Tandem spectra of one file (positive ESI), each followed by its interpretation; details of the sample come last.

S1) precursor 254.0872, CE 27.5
strong (>30%): 159.0291 [C6H7O5+ (C2H9NO3 lost)] 219.0501 [C8H11O7+ (H2O + NH3 lost)]
medium (5-30%): 61.0293 [C2H5O2+ (C6H11NO6 lost)] 70.0041 71.0135 [C3H3O2+ (C5H13NO6 lost)] 75.0449 [C3H7O2+ (C5H9NO6 lost)] 87.0447 [C4H7O2+ (C4H9NO6 lost)] 98.9846 103.0395 [C4H7O3+ (C4H9NO5 lost)] 187.0243 [C7H7O6+ (CH9NO2 lost)]
weak (<5%): 58.9998 70.0000 85.0290 89.0241 91.0548 124.0764 131.0342 [C5H7O4+ (C3H9NO4 lost)] 220.0555
Annotation: C8H16NO8+; most likely C8H12O8 as [M+NH4]+. No structure assigned. Confidence 0.97.
Structure candidates for C8H12O8 [M+NH4]+, most likely first: COC(=O)C(O)C(O)(C(=O)OC)C(=O)OC (in silico), p=0.13 | COC(=O)C(O)C(O)(CC(=O)O)C(=O)OC, p=0.09 | other, p=0.78

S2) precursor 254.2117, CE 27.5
strong (>30%): 93.0706 [C7H9+ (C8H19NO2 lost)] 109.1018 [C8H13+ (C7H15NO2 lost)] 119.0859 [C9H11+ (C6H17NO2 lost)] 121.1014 [C9H13+ (C6H15NO2 lost)] 159.1173 [C12H15+ (C3H13NO2 lost)] 161.1326 [C12H17+ (C3H11NO2 lost)] 201.1639 [C15H21+ (2 H2O + NH3 lost)]
medium (5-30%): 67.0551 [C5H7+ (C10H21NO2 lost)] 81.0706 [C6H9+ (C9H19NO2 lost)] 95.0862 [C7H11+ (C8H17NO2 lost)] 98.9846 105.0704 [C8H9+ (C7H19NO2 lost)] 107.0862 [C8H11+ (C7H17NO2 lost)] 111.0808 [C7H11O+ (C8H17NO lost)] 145.1013 219.1746 [C15H23O+ (H2O + NH3 lost)] 236.1725 237.1853 [C15H25O2+ (NH3 lost)]
Annotation: Ion formula C15H28NO2+; adduct and structure open. Confidence 1.00.

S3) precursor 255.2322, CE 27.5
strong (>30%): 55.0552 [C4H7+] 57.0708 [C4H9+ (C12H22O2 lost)] 67.0551 [C5H7+ (C11H24O2 lost)] 69.0707 [C5H9+ (C11H22O2 lost)] 71.0864 [C5H11+ (C11H20O2 lost)] 81.0706 [C6H9+ (C10H22O2 lost)] 83.0863 [C6H11+ (C10H20O2 lost)] 93.0705 [C7H9+ (C9H22O2 lost)] 95.0862 [C7H11+ (C9H20O2 lost)] 97.1018 [C7H13+ (C9H18O2 lost)] 98.9848 107.0859 [C8H11+ (C8H20O2 lost)] 109.1017 [C8H13+ (C8H18O2 lost)] 219.2113 [C16H27+ (2 H2O lost)]
medium (5-30%): 79.0550 [C6H7+ (C10H24O2 lost)] 121.1013 [C9H13+ (C7H18O2 lost)] 135.1170 [C10H15+ (C6H16O2 lost)] 149.1328
Annotation: Ion formula C16H31O2+; adduct and structure open. Class: Fatty Acyls. Confidence 1.00.

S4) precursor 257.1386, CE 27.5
strong (>30%): 105.0704 [C8H9+ (C5H12O5 lost)] 133.0650 [C9H9O+ (C4H12O4 lost)] 137.0599 [C8H9O2+ (C5H12O3 lost)]
medium (5-30%): 57.0345 [C3H5O+] 165.0913 [C10H13O2+ (C3H8O3 lost)]
weak (<5%): 55.0187 75.0448 79.0549 107.0494 122.0366 163.0757 175.0757 181.0862 183.1020 201.0553 203.0342 221.1180 229.0492
Annotation: C13H21O5+; most likely C13H20O5 as [M+H]+. No structure assigned. Confidence 0.99.
Structure candidates for C13H20O5 [M+H]+, most likely first: 2-[4-(3-Hydroxypropyl)-2-methoxyphenoxy]-1,3-propanediol, COc1cc(CCCO)ccc1OC(CO)CO, p=0.50 | other, p=0.50

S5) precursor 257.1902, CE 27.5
strong (>30%): 67.0551 [C5H7+ (C13H18O lost)] 117.0703 [C9H9+ (C9H16O lost)] 129.0702 [C10H9+ (C8H16O lost)] 131.0858 [C10H11+ (C8H14O lost)] 143.0857 [C11H11+ (C7H14O lost)] 145.1013 [C11H13+ (C7H12O lost)] 159.1171 [C12H15+ (C6H10O lost)] 171.1170 [C13H15+ (C5H10O lost)] 183.1172 [C14H15+ (C4H10O lost)] 239.1795 [C18H23+ (H2O lost)] 257.1904 [C18H25O+ (precursor)]
medium (5-30%): 81.0706 [C6H9+ (C12H16O lost)] 91.0549 [C7H7+ (C11H18O lost)] 105.0704 [C8H9+ (C10H16O lost)] 157.1013 [C12H13+ (C6H12O lost)] 169.1013 [C13H13+ (C5H12O lost)] 173.1327 [C13H17+ (C5H8O lost)] 197.1328 [C15H17+ (C3H8O lost)]
Annotation: Ion formula C18H25O+; adduct and structure open. Confidence 1.00.

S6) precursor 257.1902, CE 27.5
strong (>30%): 117.0702 [C9H9+ (C9H16O lost)] 129.0701 [C10H9+ (C8H16O lost)] 131.0857 [C10H11+ (C8H14O lost)] 145.1013 [C11H13+ (C7H12O lost)] 159.1170 [C12H15+ (C6H10O lost)] 185.1326 [C14H17+ (C4H8O lost)] 257.1902 [C18H25O+ (precursor)]
medium (5-30%): 67.0550 [C5H7+ (C13H18O lost)] 91.0548 [C7H7+ (C11H18O lost)] 105.0703 [C8H9+ (C10H16O lost)] 111.0444 119.0859 [C9H11+ (C9H14O lost)] 143.0857 [C11H11+ (C7H14O lost)] 147.0441 157.1014 [C12H13+ (C6H12O lost)] 169.1014 [C13H13+ (C5H12O lost)] 173.1327 [C13H17+ (C5H8O lost)] 239.1796 [C18H23+ (H2O lost)]
Annotation: Ion formula C18H25O+; adduct and structure open. Confidence 1.00.

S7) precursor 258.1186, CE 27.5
strong (>30%): 69.0343 [C4H5O+ (C4H15NO7 lost)] 85.0291 [C4H5O2+ (C4H15NO6 lost)] 97.0290 [C5H5O2+ (C3H15NO6 lost)] 104.1075 109.0290 [C6H5O2+ (C2H15NO6 lost)] 127.0393 [C6H7O3+ (C2H13NO5 lost)] 157.0496 [C7H9O4+ (CH11NO4 lost)] 187.0600 [C8H11O5+ (H9NO3 lost)] 223.0815 [C8H15O7+ (H2O + NH3 lost)]
medium (5-30%): 57.0343 [C3H5O+] 81.0342 [C5H5O+ (C3H15NO7 lost)] 83.0498 [C5H7O+ (C3H13NO7 lost)] 110.0717 111.0446 [C6H7O2+ (C2H13NO6 lost)] 169.0499 [C8H9O4+ (H11NO4 lost)] 175.0605 [C7H11O5+ (CH9NO3 lost)] 193.0710 [C7H13O6+ (CH7NO2 lost)] 205.0716 [C8H13O6+ (2 H2O + NH3 lost)]
Annotation: Ion formula C8H20NO8+; adduct and structure open. Confidence 0.94.

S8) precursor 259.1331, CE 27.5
strong (>30%): 173.0963 [C12H13O+ (C4H6O2 lost)] 199.1118 [C14H15O+ (C2H4O2 lost)] 227.1067 [C15H15O2+ (CH4O lost)]
medium (5-30%): 143.0856 [C11H11+ (C5H8O3 lost)] 145.1012 [C11H13+ (C5H6O3 lost)] 156.0934 158.0728 160.0884 165.0698 [C13H9+ (C3H10O3 lost)] 166.0778 169.0650 [C12H9O+ (C4H10O2 lost)] 171.0807 [C12H11O+ (C4H8O2 lost)] 181.1012 [C14H13+ (C2H6O3 lost)] 183.0806 [C13H11O+ (C3H8O2 lost)] 184.0884 [C13H12O+•] 209.0962 [C15H13O+ (CH6O2 lost)] 212.0833 259.1329 [C16H19O3+ (precursor)]
Annotation: Ion formula C16H19O3+; adduct and structure open. Confidence 0.99.

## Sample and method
Species named by the depositors: Laurus nobilis
Instrument: Q Exactive
Title: Reference metabolome of Laurus nobilis, several tissues, redundant spectra removed
